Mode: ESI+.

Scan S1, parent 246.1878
100.075 = 100 = C5H10NO+
246.188 = 46 = C13H28NOS+ precursor
134.063 = 11 = C5H12NOS+
72.044 = 8 = C3H6NO+
218.193 = 3
Interpretation: Best ion formula, uncertain: C13H28NOS+. (p = 0.90). Retention 631 s.
Chance of each structure for C13H27NOS [M+H]+: S-octyl N,N-diethylcarbamothioate, CCCCCCCCSC(=O)N(CC)CC, p=0.49; other, p=0.51

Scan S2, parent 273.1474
145.064 = 100 = C10H9O+
273.146 = 98 = C17H21O3+ precursor
227.142 = 22 = C16H19O+ (loss of CH2O2)
171.080 = 6 = C12H11O+
157.064 = 5 = C11H9O+
255.174 = 4
255.137 = 4
227.176 = 3
209.132 = 3
147.080 = 2
Interpretation: Ion formula C17H21O3+; adduct and structure open. Class: Prenol lipids. (p = 1.00). Retention 467 s.

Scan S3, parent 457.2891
425.263 = 100 = C22H37N2O6+ (loss of CH4O)
355.221 = 18 = C18H31N2O5+
242.138 = 16 = C12H20NO4+
239.138 = 8 = C12H19N2O3+
271.164 = 4
325.211 = 4
419.210 = 3
289.176 = 3
139.036 = 3
107.085 = 2
Interpretation: Best ion formula, uncertain: C23H41N2O7+. (p = 0.64). Retention 570 s.

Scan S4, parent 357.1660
357.165 = 100 = C19H26NaO5+ precursor
325.140 = 36 = C18H22NaO4+ (loss of CH4O)
339.193 = 2
339.154 = 2 = C19H24NaO4+ (loss of H2O)
297.111 = 2
297.145 = 2 = C17H22NaO3+ (loss of C2H4O2)
153.090 = 1
167.104 = 1
125.095 = 1
255.137 = 1
123.079 = 1
113.059 = 1
151.111 = 1
339.230 = 1
137.095 = 1
213.192 = 1
283.094 = 1
329.114 = 1
311.200 = 1
173.116 = 1
135.115 = 1
109.101 = 1
Interpretation: Ion C19H26NaO5+, likely [M+Na]+ of C19H26O5; structure open. (p = 0.93). Retention 478 s.

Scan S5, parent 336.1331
199.075 = 100 = C13H11O2+
217.085 = 53 = C13H13O3+
171.080 = 37 = C12H11O+
120.055 = 34 = C6H6N3+
308.127 = 32
134.060 = 21 = C8H8NO+
157.064 = 20 = C11H9O+
175.075 = 19 = C11H11O2+
147.080 = 14 = C10H11O+
120.044 = 13 = C7H6NO+
266.117 = 9 = C17H16NO2+ (loss of C2H2N2O)
290.116 = 9
159.067 = 7
145.064 = 7 = C10H9O+
279.124 = 4
92.049 = 4 = C6H6N+
280.133 = 4 = C18H18NO2+ (loss of CN2O)
149.060 = 4
260.137 = 3
172.075 = 3
130.065 = 3
200.082 = 3
Interpretation: Ion C19H18N3O3+, likely [M+H]+ of C19H17N3O3; structure open. (p = 0.79). Retention 379 s.

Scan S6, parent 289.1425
289.143 = 100 = C17H21O4+ precursor
161.059 = 86 = C10H9O2+
243.137 = 22 = C16H19O2+ (loss of CH2O2)
173.059 = 8 = C11H9O2+
187.075 = 5 = C12H11O2+
271.133 = 3
271.169 = 3
243.170 = 2
225.126 = 2
243.104 = 2
229.086 = 2
271.095 = 2
147.080 = 2
Interpretation: Ion C17H21O4+, likely [M+H]+ of C17H20O4; structure open. (p = 0.71). Retention 392 s.
Chance of each structure for C17H20O4 [M+H]+: CC1(C(=O)O)CCCC2(C)c3ccc(O)cc3C(=O)CC12, p=0.49; other, p=0.51

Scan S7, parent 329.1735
283.168 = 100 = C19H23O2+ (loss of CH2O2)
265.158 = 42 = C19H21O+ (loss of CH2O2 + H2O)
311.164 = 30 = C20H23O3+ (loss of H2O)
267.173 = 30 = C19H23O+ (loss of CH2O3)
329.176 = 24 = C20H25O4+ precursor
255.173 = 11 = C18H23O+ (loss of C2H2O3)
223.111 = 7 = C16H15O+
269.190 = 6
229.121 = 6 = C15H17O2+
227.107 = 5
311.200 = 5
225.127 = 4 = C16H17O+
213.126 = 4
243.137 = 4
269.117 = 4
293.154 = 3
237.163 = 3
241.121 = 3
251.107 = 2
268.260 = 2
195.116 = 2
Interpretation: Ion formula C20H25O4+; adduct and structure open. (p = 1.00). Retention 529 s.

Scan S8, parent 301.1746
269.149 = 100 = C13H21N2O4+ (loss of CH4O)
301.177 = 34 = C14H25N2O5+ precursor
144.101 = 27 = C7H14NO2+
199.107 = 22 = C9H15N2O3+
114.091 = 16 = C6H12NO+
239.138 = 10 = C12H19N2O3+ (loss of C2H6O2)
217.118 = 7 = C9H17N2O4+ (loss of C5H8O)
158.080 = 5 = C7H12NO3+
283.133 = 3
185.091 = 3
241.085 = 2
Interpretation: Ion formula C14H25N2O5+; adduct and structure open. (p = 0.99). Retention 382 s.

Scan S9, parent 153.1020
153.102 = 100 = C8H13N2O+ precursor
135.091 = 10 = C8H11N2+ (loss of H2O)
123.091 = 5 = C7H11N2+ (loss of CH2O)
125.059 = 2
95.049 = 1 = C6H7O+ (loss of C2H6N2)
84.044 = 1 = C4H6NO+ (loss of C4H7N)
107.049 = 1 = C7H7O+ (loss of CH6N2)
107.085 = 1
111.044 = 1
135.044 = 1
111.080 = 1 = C7H11O+ (loss of CH2N2)
Interpretation: Ion C8H13N2O+, likely [M+H]+ of C8H12N2O; structure open. (p = 0.72). Retention 138 s.

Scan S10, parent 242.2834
242.284 = 100 = C16H36N+ precursor
130.159 = 5 = C8H20N+
71.085 = 1 = C5H11+
224.170 = 1
224.200 = 1
214.120 = 1
57.070 = 1 = C4H9+
97.100 = 1 = C7H13+
Interpretation: Ion formula C16H36N+; adduct and structure open. Class: Organonitrogen compounds. (p = 1.00). Retention 474 s.

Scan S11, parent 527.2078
527.205 = 100 = C23H36NaO12+ precursor
381.151 = 58 = C17H26NaO8+
353.119 = 32 = C15H22NaO8+
169.046 = 9 = C6H10NaO4+
197.079 = 7
185.080 = 4 = C9H13O4+
181.082 = 4 = C8H14NaO3+
281.134 = 3 = C13H22NaO5+
395.168 = 3 = C20H27O8+
267.119 = 3 = C12H20NaO5+
359.170 = 3
209.079 = 2
367.135 = 2
183.117 = 2
139.111 = 2
414.485 = 2
58.971 = 2
323.146 = 2
213.111 = 2
203.215 = 2
153.053 = 2
115.075 = 2
Interpretation: Ion C23H36NaO12+, likely [M+Na]+ of C23H36O12; structure open. (p = 0.90). Retention 375 s.

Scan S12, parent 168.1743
168.174 = 100 = C11H22N+ precursor
86.096 = 2 = C5H12N+ (loss of C6H10)
100.111 = 1 = C6H14N+ (loss of C5H8)
83.085 = 1 = C6H11+ (loss of C5H11N)
Interpretation: Ion C11H22N+, likely [M+H]+ of C11H21N; structure open. (p = 0.91). Retention 203 s.
Chance of each structure for C11H21N [M+H]+: 1-Cyclohexylpiperidine, C1CCC(N2CCCCC2)CC1, p=0.37; other, p=0.63

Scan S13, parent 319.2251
319.226 = 100 = C20H31O3+ precursor
263.163 = 89 = C16H23O3+ (loss of C4H8)
273.220 = 39 = C19H29O+ (loss of CH2O2)
255.210 = 26 = C19H27+ (loss of CH2O2 + H2O)
217.158 = 20 = C15H21O+
301.215 = 14 = C20H29O2+ (loss of H2O)
191.142 = 8 = C13H19O+
123.116 = 7 = C9H15+
165.127 = 5 = C11H17O+
199.147 = 5 = C15H19+
109.101 = 5 = C8H13+
151.111 = 5 = C10H15O+
149.096 = 4 = C10H13O+
193.122 = 4
147.116 = 4 = C11H15+
245.225 = 4 = C18H29+ (loss of C2H2O3)
264.166 = 4
245.153 = 3 = C16H21O2+ (loss of C4H10O)
274.224 = 2
133.101 = 2 = C10H13+
217.122 = 2
163.111 = 2 = C11H15O+
Interpretation: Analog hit: 7-hydroxy-1,4a-dimethyl-9-oxo-7-propan-2-yl-2,3,4,4b,5,6,10,10a-octahydrophenanthrene-1-carboxylic acid | CC(C)C1(O)C=C2C(=O)CC3C(C)(C(=O)O)CCCC3(C)C2CC1 | [M+H-H2O]+ | delta +2.0157 | +H2. Ion formula C20H31O3+. The formula is firmer than the structure. Retention 576 s.

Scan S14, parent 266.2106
266.210 = 100 = C16H28NO2+ precursor
168.138 = 18 = C10H18NO+ (loss of C6H10O)
166.122 = 3 = C10H16NO+
184.132 = 3 = C10H18NO2+ (loss of C6H10)
248.200 = 3 = C16H26NO+ (loss of H2O)
86.060 = 3 = C4H8NO+
149.096 = 2 = C10H13O+
124.112 = 2 = C8H14N+
107.085 = 1 = C8H11+
112.111 = 1 = C7H14N+
224.200 = 1 = C14H26NO+ (loss of C2H2O)
196.170 = 1
142.122 = 1 = C8H16NO+
248.129 = 1
125.096 = 1 = C8H13O+
248.166 = 1
208.170 = 1
138.128 = 1
109.065 = 1
248.096 = 1
Interpretation: Best ion formula, uncertain: C16H28NO2+. (p = 0.86). Retention 225 s.

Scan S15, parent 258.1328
198.112 = 100 = C10H16NO3+ (loss of C2H4O2)
180.101 = 74 = C10H14NO2+ (loss of C2H6O3)
184.132 = 38 = C10H18NO2+ (loss of C2H2O3)
166.122 = 36 = C10H16NO+ (loss of C2H4O4)
141.054 = 35 = C7H9O3+
99.043 = 30 = C5H7O2+
240.158 = 28
118.086 = 10 = C5H12NO2+
100.075 = 8 = C5H10NO+
216.123 = 5 = C10H18NO4+ (loss of C2H2O)
142.086 = 4 = C7H12NO2+
58.066 = 4
95.049 = 3
240.102 = 3
240.067 = 3
190.200 = 3
240.123 = 3
Interpretation: Ion C12H20NO5+, likely [M+H]+ of C12H19NO5; structure open. (p = 0.74). Retention 197 s.

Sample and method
Source given for the study: environmental samples
Instrument: LTQ Orbitrap Elite
Material: sea spray aerosol on filter
Project: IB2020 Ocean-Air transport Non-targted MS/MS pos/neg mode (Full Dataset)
